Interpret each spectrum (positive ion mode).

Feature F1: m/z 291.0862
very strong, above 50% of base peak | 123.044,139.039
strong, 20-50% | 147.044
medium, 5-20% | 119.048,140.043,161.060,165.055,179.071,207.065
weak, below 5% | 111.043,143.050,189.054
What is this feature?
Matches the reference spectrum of epicatechin. Formula C15H14O6, ion [M+H]+, structure Oc1cc(O)c2c(c1)OC(c1ccc(O)c(O)c1)C(O)C2. The isomer 3`,4,4`,5,7-Pentahydroxyflavan (Oc1cc(O)c2c(c1)OC(c1ccc(O)c(O)c1)CC2O) fits about as well. (Flavonoids). Eluted at 189 s.
Assigned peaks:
  m/z 111.043 C6H7O2+
  m/z 119.048 C8H7O+
  m/z 123.044 C7H7O2+
  m/z 139.039 C7H7O3+
  m/z 143.050 C10H7O+
  m/z 147.044 C9H7O2+
  m/z 161.060 C10H9O2+
  m/z 165.055 C9H9O3+
  m/z 179.071 C10H11O3+
  m/z 189.054 C11H9O3+
  m/z 207.065 C11H11O4+

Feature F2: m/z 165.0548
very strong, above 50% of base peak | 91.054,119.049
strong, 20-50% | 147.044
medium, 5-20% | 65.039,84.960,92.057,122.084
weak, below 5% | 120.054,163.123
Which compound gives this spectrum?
Composition C9H9O3+; not identified further. Class: Cinnamic acids and derivatives. (p = 1.00). Eluted at 198 s.
Assigned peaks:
  m/z 65.039 C5H5+
  m/z 91.054 C7H7+
  m/z 119.049 C8H7O+
  m/z 147.044 C9H7O2+

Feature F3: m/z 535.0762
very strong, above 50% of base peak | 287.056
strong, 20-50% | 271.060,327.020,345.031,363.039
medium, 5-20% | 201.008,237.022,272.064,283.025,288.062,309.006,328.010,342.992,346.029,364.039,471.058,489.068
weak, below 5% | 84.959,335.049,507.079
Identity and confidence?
No confident match or formula. Eluted at 215 s.

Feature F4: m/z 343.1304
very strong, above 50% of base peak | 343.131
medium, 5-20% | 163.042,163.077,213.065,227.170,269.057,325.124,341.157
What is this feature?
Unassigned. Eluted at 220 s.

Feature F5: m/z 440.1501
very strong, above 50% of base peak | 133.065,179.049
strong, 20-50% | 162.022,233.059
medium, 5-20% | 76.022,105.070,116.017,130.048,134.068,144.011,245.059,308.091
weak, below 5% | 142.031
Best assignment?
Likely formula C19H25N3O7S ([M+H]+, ion C19H26N3O7S+). Class: Carboxylic acids and derivatives. (p = 0.99). Eluted at 224 s.
Candidates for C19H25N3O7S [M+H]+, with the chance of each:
  O=C(O)CNC(=O)C(CS)NC(=O)CCC(NCC=Cc1ccc(O)cc1)C(=O)O (in silico) 0.18
  NC(CCC(=O)NC(CSC(CC=O)c1ccccc1)C(=O)NCC(=O)O)C(=O)O 0.13
  NC(CCC(=O)NC(CSCC=Cc1ccc(O)cc1)C(=O)NCC(=O)O)C(=O)O 0.09
  not listed 0.60
Assigned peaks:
  m/z 76.022 C2H6NS+
  m/z 105.070 C8H9+
  m/z 116.017 C4H6NOS+
  m/z 133.065 C9H9O+
  m/z 144.011 C5H6NO2S+
  m/z 162.022 C5H8NO3S+
  m/z 233.059 C8H13N2O4S+
  m/z 245.059 C9H13N2O4S+
  m/z 308.091 C10H18N3O6S+

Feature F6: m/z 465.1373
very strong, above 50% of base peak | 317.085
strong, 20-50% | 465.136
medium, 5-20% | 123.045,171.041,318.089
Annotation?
Likely formula C20H26O11 ([M+Na]+, ion C20H26NaO11+). Class: Cinnamic acids and derivatives. (p = 0.96). Eluted at 231 s.
Candidates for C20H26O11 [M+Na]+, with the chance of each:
  O=C(C=Cc1ccccc1)OC1OC(COC2OCC(O)C(O)C2O)C(O)C(O)C1O 0.07
  O=C(C=Cc1ccccc1)OC1OC(COC2OCC(O)(CO)C2O)C(O)C(O)C1O (in silico) 0.04
  not listed 0.89
Assigned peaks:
  m/z 123.045 C7H7O2+
  m/z 171.041 C9H8NaO2+
  m/z 317.085 C11H18NaO9+
  m/z 465.136 precursor

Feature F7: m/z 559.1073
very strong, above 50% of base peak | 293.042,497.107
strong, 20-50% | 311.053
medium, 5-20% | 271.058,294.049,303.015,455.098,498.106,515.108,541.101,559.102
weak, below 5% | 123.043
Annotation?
Likely formula C24H24O14 ([M+Na]+, ion C24H24NaO14+). (p = 0.96). Eluted at 231 s.
Candidates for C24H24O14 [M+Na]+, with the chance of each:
  O=C(O)CC(=O)OCC1OC(OC2=C(c3ccc(O)c(O)c3)OC3=CC(O)C=C(O)C3=C2)C(O)C(O)C1O (in silico) 0.13
  not listed 0.87
Assigned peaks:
  m/z 271.058 C13H12NaO5+
  m/z 293.042 C15H10NaO5+
  m/z 311.053 C15H12NaO6+
  m/z 455.098 C23H19O10+
  m/z 497.107 C23H22NaO11+
  m/z 559.102 precursor

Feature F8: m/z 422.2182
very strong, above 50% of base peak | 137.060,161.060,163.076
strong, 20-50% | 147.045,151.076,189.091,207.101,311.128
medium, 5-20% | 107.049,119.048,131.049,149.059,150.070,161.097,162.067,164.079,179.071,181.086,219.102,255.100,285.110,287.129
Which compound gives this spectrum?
Likely formula C22H28O7 ([M+NH4]+, ion C22H32NO7+). (p = 0.98). Eluted at 233 s.
Assigned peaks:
  m/z 107.049 C7H7O+
  m/z 131.049 C9H7O+
  m/z 137.060 C8H9O2+
  m/z 147.045 C9H7O2+
  m/z 149.059 C9H9O2+
  m/z 151.076 C9H11O2+
  m/z 161.060 C10H9O2+
  m/z 161.097 C11H13O+
  m/z 162.067 C10H10O2+•
  m/z 163.076 C10H11O2+
  m/z 179.071 C10H11O3+
  m/z 181.086 C10H13O3+
  m/z 189.091 C12H13O2+
  m/z 207.101 C12H15O3+
  m/z 219.102 C13H15O3+
  m/z 287.129 C17H19O4+
  m/z 311.128 C19H19O4+

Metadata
Source given for the study: food metagenome
Instrument: maXis
Preparation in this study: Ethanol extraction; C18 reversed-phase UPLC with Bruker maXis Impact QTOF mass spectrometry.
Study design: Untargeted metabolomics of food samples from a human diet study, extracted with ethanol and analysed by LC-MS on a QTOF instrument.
Material: food
Extract: ethanol
Method: C18 RP-UPLC, Bruker maXis Impact QTOF
Data set: ONR - Human Diet - QTOF
MassIVE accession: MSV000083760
